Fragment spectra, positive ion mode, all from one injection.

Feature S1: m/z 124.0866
strong (>30%): 124.0870 [C6H10N3+ (precursor)] 42.0342 [C2H4N+ (loss of C4H6N2)] 83.0603 [C4H7N2+ (loss of C2H3N)]
medium (5-30%): 107.0593 [C6H7N2+ (loss of NH3)] 107.0737 59.0593 [C2H7N2+ (loss of C4H3N)]
Assignment: Ion formula C6H10N3+; adduct and structure open.

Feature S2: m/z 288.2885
strong (>30%): 288.2888 [C17H38NO2+ (precursor)]
medium (5-30%): 106.0860 [C4H12NO2+] 101.0588 [C5H9O2+] 88.0749 [C4H10NO+] 270.2745 116.0711 123.1163 [C9H15+] 262.0274 242.2467 [C15H32NO+ (loss of C2H6O)] 229.1448 112.1114 [C7H14N+] 85.1022
weak (<5%): 270.2359 109.1004 [C8H13+] 271.2134 270.9614
Assignment: Ion formula C17H38NO2+; adduct and structure open.
Structure candidates for C17H34O2 [M+NH4]+, most likely first: FA 17:0, CCCCCCCCCCCCCCCCC(=O)O, p=0.30; Methyl hexadecanoate, CCCCCCCCCCCCCCCC(=O)OC, p=0.17; not listed, p=0.53

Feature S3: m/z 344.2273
strong (>30%): 89.0603 [C4H9O2+] 45.0338 [C2H5O+] 133.0854 [C6H13O3+]
medium (5-30%): 45.0442 90.0624 43.0181 [C2H3O+] 238.1754 72.0455 87.0439 [C4H7O2+] 55.0540 [C4H7+] 227.2097 59.0590 116.0707 327.0148
weak (<5%): 273.2467 239.1438 115.0521
Assignment: heptaethylene glycol, OCCOCCOCCOCCOCCOCCOCCO; C14H30O8, [M+NH4]+. No standard was run. Likely class: Organooxygen compounds.
Structure candidates for C14H30O8 [M+NH4]+, most likely first: heptaethylene glycol, OCCOCCOCCOCCOCCOCCOCCO, p=0.93; not listed, p=0.07

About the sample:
Source: Homo sapiens
Acquired on: 6545 Q-TOF LC/MS
Study: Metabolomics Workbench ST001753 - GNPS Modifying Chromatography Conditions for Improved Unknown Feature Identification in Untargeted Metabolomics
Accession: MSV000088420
